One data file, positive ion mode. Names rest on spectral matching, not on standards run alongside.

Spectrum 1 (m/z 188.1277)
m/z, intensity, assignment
84.081, 11, C5H10N+
84.960, 9, 
86.097, 23, C5H12N+
88.040, 14, C3H6NO2+
121.966, 9, 
130.086, 100, C6H12NO2+ (loss of C3H6O)
131.089, 8, 
133.017, 6, 
142.122, 19, C8H16NO+ (loss of CH2O2)
166.943, 8, 
C9H18NO3+; most likely C9H17NO3 as [M+H]+. No structure assigned. Estimated probability 0.97. RT = 26 s.
Ranked candidates for C9H17NO3 [M+H]+: 2-(butylamino)-4-oxopentanoic acid, CCCCNC(CC(C)=O)C(=O)O 49%; CC(=O)CC(C)NC(C)(C)C(=O)O 5%; not listed 46%

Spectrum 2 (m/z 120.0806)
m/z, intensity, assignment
61.040, 1, 
91.054, 2, C7H7+ (loss of CH3N)
93.070, 8, C7H9+ (loss of HCN)
94.073, 1, 
95.049, 1, 
103.054, 22, C8H7+ (loss of NH3)
104.058, 2, 
118.065, 1, 
120.081, 100, precursor
Composition C8H10N+; not identified further. Estimated probability 1.00. RT = 29 s

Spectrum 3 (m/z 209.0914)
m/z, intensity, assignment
74.024, 15, C2H4NO2+
94.065, 100, C6H8N+ (*c1ccccc1N)
99.008, 11, C4H3O3+
118.065, 12, C8H8N+ (loss of C2H5NO3)
120.044, 22, C7H6NO+ (*C(=O)c1ccccc1N)
136.075, 49, C8H10NO+ (*CC(=O)c1ccccc1N)
146.060, 74, C9H8NO+ (loss of CH5NO2)
150.055, 38, C8H8NO2+ (loss of C2H5NO)
174.055, 41, C10H8NO2+ (loss of H2O + NH3)
192.065, 58, C10H10NO3+ (loss of NH3)
[M+H]+, C10H12N2O3, Nc1ccccc1C(=O)CC(N)C(=O)O, Kynurenine [level 2] A positional isomer or stereoisomer could give the same spectrum. RT = 30 s

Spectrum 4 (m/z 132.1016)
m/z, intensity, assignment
69.070, 3, 
70.066, 3, 
72.938, 14, 
86.097, 100, C5H12N+ (loss of CH2O2)
87.100, 7, 
90.055, 6, C3H8NO2+ (loss of C3H6)
90.903, 5, 
90.948, 4, 
106.992, 3, 
113.964, 11, 
C6H14NO2+; most likely C6H13NO2 as [M+H]+. No structure assigned. Estimated probability 0.98. RT = 33 s.
Ranked candidates for C6H13NO2 [M+H]+: Leucine, CC(C)CC(N)C(=O)O 29%; Isoleucine, CCC(C)C(N)C(=O)O 12%; Norleucine, CCCCC(N)C(=O)O 5%; not listed 54%

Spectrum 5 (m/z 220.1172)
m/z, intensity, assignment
60.045, 20, 
86.097, 14, C5H12N+
90.055, 100, C3H8NO2+
90.977, 20, 
116.034, 15, C4H6NO3+
132.102, 17, 
175.086, 22, 
184.096, 16, C9H14NO3+ (loss of 2 H2O)
202.107, 26, C9H16NO4+ (loss of H2O)
220.117, 36, precursor
Tentative: pantothenic acid (C9H17NO5, [M+H]+), CC(C)(CO)C(O)C(=O)NCCC(=O)O, or a close isomer. RT = 33 s

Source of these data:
Source: Homo sapiens
Acquired on: Q Exactive
Study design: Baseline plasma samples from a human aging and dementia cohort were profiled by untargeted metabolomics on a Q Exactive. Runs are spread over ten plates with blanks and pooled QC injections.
Run details: material: blood plasma
Project: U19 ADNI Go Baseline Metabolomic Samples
